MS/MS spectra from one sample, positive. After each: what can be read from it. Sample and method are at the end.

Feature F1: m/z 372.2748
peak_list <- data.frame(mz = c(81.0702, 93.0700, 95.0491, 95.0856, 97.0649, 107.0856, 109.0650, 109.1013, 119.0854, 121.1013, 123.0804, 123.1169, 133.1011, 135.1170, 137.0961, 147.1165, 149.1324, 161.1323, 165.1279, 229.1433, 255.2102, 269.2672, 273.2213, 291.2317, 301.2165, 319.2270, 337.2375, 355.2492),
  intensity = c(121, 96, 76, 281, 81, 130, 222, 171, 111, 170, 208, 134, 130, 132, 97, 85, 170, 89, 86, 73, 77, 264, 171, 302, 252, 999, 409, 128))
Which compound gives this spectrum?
Level 3: related to the [M+NH4]+ ion of Neodihydroprotolichesterinic acid, CC1C(=O)OC(CCCCCCCCCC(C)(C)C)C1C(=O)O, with +CO (+27.9949 Da). So [M+NH4]+ of C20H34O5. The formula is firmer than the structure. tR 572 s.
Peaks: 81.0702: C6H9+; 93.0700: C7H9+; 95.0491: C6H7O+; 95.0856: C7H11+; 97.0649: C6H9O+; 107.0856: C8H11+; 109.0650: C7H9O+; 109.1013: C8H13+; 119.0854: C9H11+; 123.1169: C9H15+; 133.1011: C10H13+; 135.1170: C10H15+; 137.0961: C9H13O+; 147.1165: C11H15+; 149.1324: C11H17+; 161.1323: C12H17+; 165.1279: C11H17O+; 273.2213: C19H29O+ loss of CH9NO4; 291.2317: C19H31O2+ loss of CH7NO3; 319.2270: C20H31O3+ loss of 2 H2O + NH3; 337.2375: C20H33O4+ loss of H2O + NH3; 355.2492: C20H35O5+ loss of NH3

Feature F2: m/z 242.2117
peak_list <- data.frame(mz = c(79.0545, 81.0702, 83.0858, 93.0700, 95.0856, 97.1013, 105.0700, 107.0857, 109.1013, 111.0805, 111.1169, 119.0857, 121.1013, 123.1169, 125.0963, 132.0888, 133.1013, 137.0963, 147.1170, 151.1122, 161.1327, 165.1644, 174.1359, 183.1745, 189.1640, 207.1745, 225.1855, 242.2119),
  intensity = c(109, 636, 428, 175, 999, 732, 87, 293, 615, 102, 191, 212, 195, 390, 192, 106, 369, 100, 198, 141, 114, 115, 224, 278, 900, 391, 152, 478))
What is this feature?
Composition C14H28NO2+; not identified further. tR 581 s.
Peaks: 79.0545: C6H7+ loss of C8H21NO2; 81.0702: C6H9+ loss of C8H19NO2; 83.0858: C6H11+ loss of C8H17NO2; 93.0700: C7H9+ loss of C7H19NO2; 95.0856: C7H11+ loss of C7H17NO2; 97.1013: C7H13+ loss of C7H15NO2; 105.0700: C8H9+ loss of C6H19NO2; 107.0857: C8H11+ loss of C6H17NO2; 109.1013: C8H13+ loss of C6H15NO2; 111.0805: C7H11O+ loss of C7H17NO; 111.1169: C8H15+ loss of C6H13NO2; 119.0857: C9H11+ loss of C5H17NO2; 123.1169: C9H15+ loss of C5H13NO2; 125.0963: C8H13O+ loss of C6H15NO; 133.1013: C10H13+ loss of C4H15NO2; 147.1170: C11H15+ loss of C3H13NO2; 161.1327: C12H17+ loss of C2H11NO2; 165.1644: C12H21+ loss of C2H7NO2; 183.1745: C12H23O+ loss of C2H5NO; 189.1640: C14H21+ loss of 2 H2O + NH3; 207.1745: C14H23O+ loss of H2O + NH3; 225.1855: C14H25O2+ loss of NH3; 242.2119: C14H28NO2+ precursor

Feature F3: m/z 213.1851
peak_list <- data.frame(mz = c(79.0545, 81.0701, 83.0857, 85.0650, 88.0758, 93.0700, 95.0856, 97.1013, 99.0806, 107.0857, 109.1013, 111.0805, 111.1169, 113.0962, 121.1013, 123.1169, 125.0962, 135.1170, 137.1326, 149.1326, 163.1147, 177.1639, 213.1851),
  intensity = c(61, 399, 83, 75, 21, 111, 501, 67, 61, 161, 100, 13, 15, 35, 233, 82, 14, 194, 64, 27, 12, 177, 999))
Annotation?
C13H25O2+; most likely C13H24O2 as [M+H]+. No structure assigned. tR 572 s.
Peaks: 79.0545: C6H7+ loss of C7H18O2; 81.0701: C6H9+ loss of C7H16O2; 83.0857: C6H11+ loss of C7H14O2; 85.0650: C5H9O+ loss of C8H16O; 93.0700: C7H9+ loss of C6H16O2; 95.0856: C7H11+ loss of C6H14O2; 97.1013: C7H13+ loss of C6H12O2; 99.0806: C6H11O+ loss of C7H14O; 107.0857: C8H11+ loss of C5H14O2; 109.1013: C8H13+ loss of C5H12O2; 113.0962: C7H13O+ loss of C6H12O; 123.1169: C9H15+ loss of C4H10O2; 135.1170: C10H15+ loss of C3H10O2; 137.1326: C10H17+ loss of C3H8O2; 149.1326: C11H17+ loss of C2H8O2; 177.1639: C13H21+ loss of 2 H2O; 213.1851: C13H25O2+ precursor

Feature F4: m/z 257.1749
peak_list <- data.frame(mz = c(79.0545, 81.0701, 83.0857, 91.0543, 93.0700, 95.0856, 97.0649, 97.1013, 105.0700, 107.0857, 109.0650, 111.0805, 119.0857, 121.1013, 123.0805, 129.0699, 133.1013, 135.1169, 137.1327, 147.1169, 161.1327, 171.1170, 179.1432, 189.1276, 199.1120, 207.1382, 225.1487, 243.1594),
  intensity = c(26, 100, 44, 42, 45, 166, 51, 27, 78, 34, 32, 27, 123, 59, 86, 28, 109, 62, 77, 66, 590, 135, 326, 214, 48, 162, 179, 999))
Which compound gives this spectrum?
Composition C14H25O4+; not identified further. tR 570 s.
Peaks: 81.0701: C6H9+ loss of C8H16O4; 83.0857: C6H11+ loss of C8H14O4; 91.0543: C7H7+ loss of C7H18O4; 93.0700: C7H9+ loss of C7H16O4; 95.0856: C7H11+ loss of C7H14O4; 97.0649: C6H9O+ loss of C8H16O3; 105.0700: C8H9+ loss of C6H16O4; 119.0857: C9H11+ loss of C5H14O4; 133.1013: C10H13+ loss of C4H12O4; 135.1169: C10H15+ loss of C4H10O4; 137.1327: C10H17+ loss of C4H8O4; 147.1169: C11H15+ loss of C3H10O4; 161.1327: C12H17+ loss of C2H8O4; 171.1170: C13H15+ loss of CH10O4; 179.1432: C12H19O+ loss of C2H6O3; 189.1276: C13H17O+ loss of CH8O3; 207.1382: C13H19O2+ loss of CH6O2; 225.1487: C13H21O3+ loss of CH4O; 243.1594: C13H23O4+ loss of CH2

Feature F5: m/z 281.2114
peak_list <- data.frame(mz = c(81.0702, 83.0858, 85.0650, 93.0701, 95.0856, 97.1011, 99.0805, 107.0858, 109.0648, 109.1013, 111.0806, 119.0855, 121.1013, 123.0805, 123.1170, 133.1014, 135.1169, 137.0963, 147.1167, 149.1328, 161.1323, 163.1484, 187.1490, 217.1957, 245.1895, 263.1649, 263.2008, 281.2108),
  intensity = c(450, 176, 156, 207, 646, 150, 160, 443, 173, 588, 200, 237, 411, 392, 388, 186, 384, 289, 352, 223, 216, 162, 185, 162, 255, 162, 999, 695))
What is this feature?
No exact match. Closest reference: FA 18:2;O3 ([M+H-2H2O]+ 293.2111), shifted by -12.0000 (-C). That gives C17H29O3+. Treat the relationship as a lead only. tR 574 s.
Peaks: 81.0702: C6H9+; 83.0858: C6H11+ loss of C11H18O3; 85.0650: C5H9O+ loss of C12H20O2; 93.0701: C7H9+ loss of C10H20O3; 95.0856: C7H11+ loss of C10H18O3; 97.1011: C7H13+ loss of C10H16O3; 107.0858: C8H11+ loss of C9H18O3; 109.0648: C7H9O+ loss of C10H20O2; 109.1013: C8H13+ loss of C9H16O3; 111.0806: C7H11O+ loss of C10H18O2; 119.0855: C9H11+ loss of C8H18O3; 123.1170: C9H15+ loss of C8H14O3; 133.1014: C10H13+ loss of C7H16O3; 135.1169: C10H15+ loss of C7H14O3; 137.0963: C9H13O+ loss of C8H16O2; 147.1167: C11H15+ loss of C6H14O3; 149.1328: C11H17+ loss of C6H12O3; 161.1323: C12H17+ loss of C5H12O3; 217.1957: C16H25+ loss of CH2O2 + H2O; 245.1895: C17H25O+ loss of 2 H2O; 263.2008: C17H27O2+ loss of H2O; 281.2108: C17H29O3+ precursor

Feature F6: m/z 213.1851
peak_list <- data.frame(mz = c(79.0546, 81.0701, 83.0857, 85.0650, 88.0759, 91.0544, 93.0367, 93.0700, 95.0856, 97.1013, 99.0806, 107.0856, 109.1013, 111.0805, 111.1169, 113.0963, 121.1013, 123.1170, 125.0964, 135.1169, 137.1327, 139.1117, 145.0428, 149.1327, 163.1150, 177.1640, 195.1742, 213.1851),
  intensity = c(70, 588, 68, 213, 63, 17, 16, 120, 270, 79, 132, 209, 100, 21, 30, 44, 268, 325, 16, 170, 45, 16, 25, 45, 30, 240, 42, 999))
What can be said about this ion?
Composition C13H25O2+; not identified further. tR 578 s.
Peaks: 79.0546: C6H7+ loss of C7H18O2; 81.0701: C6H9+ loss of C7H16O2; 83.0857: C6H11+ loss of C7H14O2; 85.0650: C5H9O+ loss of C8H16O; 93.0700: C7H9+ loss of C6H16O2; 95.0856: C7H11+ loss of C6H14O2; 97.1013: C7H13+ loss of C6H12O2; 99.0806: C6H11O+ loss of C7H14O; 107.0856: C8H11+ loss of C5H14O2; 109.1013: C8H13+ loss of C5H12O2; 111.1169: C8H15+ loss of C5H10O2; 113.0963: C7H13O+ loss of C6H12O; 123.1170: C9H15+ loss of C4H10O2; 135.1169: C10H15+ loss of C3H10O2; 137.1327: C10H17+ loss of C3H8O2; 149.1327: C11H17+ loss of C2H8O2; 177.1640: C13H21+ loss of 2 H2O; 195.1742: C13H23O+ loss of H2O; 213.1851: C13H25O2+ precursor

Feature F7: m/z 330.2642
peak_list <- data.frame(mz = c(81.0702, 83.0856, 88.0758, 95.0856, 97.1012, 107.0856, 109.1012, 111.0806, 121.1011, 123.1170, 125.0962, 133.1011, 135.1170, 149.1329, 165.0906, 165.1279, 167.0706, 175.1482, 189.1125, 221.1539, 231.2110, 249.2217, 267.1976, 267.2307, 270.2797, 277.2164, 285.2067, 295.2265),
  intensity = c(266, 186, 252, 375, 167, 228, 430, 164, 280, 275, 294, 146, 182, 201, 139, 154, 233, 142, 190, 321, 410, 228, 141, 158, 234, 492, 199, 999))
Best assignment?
Composition C18H36NO4+; not identified further. tR 578 s.
Peaks: 81.0702: C6H9+; 83.0856: C6H11+; 95.0856: C7H11+; 97.1012: C7H13+; 107.0856: C8H11+; 109.1012: C8H13+; 111.0806: C7H11O+; 123.1170: C9H15+; 125.0962: C8H13O+; 133.1011: C10H13+ loss of C8H23NO4; 135.1170: C10H15+ loss of C8H21NO4; 149.1329: C11H17+ loss of C7H19NO4; 165.0906: C10H13O2+ loss of C8H23NO2; 165.1279: C11H17O+ loss of C7H19NO3; 167.0706: C9H11O3+ loss of C9H25NO; 175.1482: C13H19+ loss of C5H17NO4; 189.1125: C9H17O4+ loss of C9H19N; 231.2110: C17H27+ loss of CH9NO4; 249.2217: C17H29O+ loss of CH7NO3; 277.2164: C18H29O2+ loss of 2 H2O + NH3; 285.2067: C16H29O4+ loss of C2H7N; 295.2265: C18H31O3+ loss of H2O + NH3

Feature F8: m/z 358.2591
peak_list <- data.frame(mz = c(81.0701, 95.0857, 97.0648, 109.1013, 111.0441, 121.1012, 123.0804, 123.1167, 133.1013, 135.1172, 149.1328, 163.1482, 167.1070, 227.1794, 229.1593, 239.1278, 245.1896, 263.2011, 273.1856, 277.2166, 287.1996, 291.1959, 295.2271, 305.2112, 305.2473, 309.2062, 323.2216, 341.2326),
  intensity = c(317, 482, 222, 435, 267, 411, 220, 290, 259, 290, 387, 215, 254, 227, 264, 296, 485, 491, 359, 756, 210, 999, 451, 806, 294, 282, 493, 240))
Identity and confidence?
Composition C19H36NO5+; not identified further. tR 576 s.
Peaks: 81.0701: C6H9+; 95.0857: C7H11+; 97.0648: C6H9O+; 109.1013: C8H13+; 111.0441: C6H7O2+; 123.1167: C9H15+; 133.1013: C10H13+; 135.1172: C10H15+; 149.1328: C11H17+; 163.1482: C12H19+ loss of C7H17NO5; 167.1070: C10H15O2+ loss of C9H21NO3; 227.1794: C17H23+ loss of C2H13NO5; 229.1593: C16H21O+ loss of C3H15NO4; 245.1896: C17H25O+ loss of C2H11NO4; 263.2011: C17H27O2+ loss of C2H9NO3; 273.1856: C18H25O2+ loss of CH11NO3; 277.2166: C18H29O2+ loss of CH7NO3; 291.1959: C18H27O3+ loss of CH9NO2; 295.2271: C18H31O3+ loss of CH5NO2; 305.2112: C19H29O3+ loss of 2 H2O + NH3; 309.2062: C18H29O4+ loss of CH7NO; 323.2216: C19H31O4+ loss of H2O + NH3; 341.2326: C19H33O5+ loss of NH3

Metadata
Source given for the study: Ocean Environmental Samples
Instrument: Q Exactive
Method: Q Exactive LC-MS
Title: 220420 PlumesBlooms EnvMetabOrbi
Keywords: Ocean
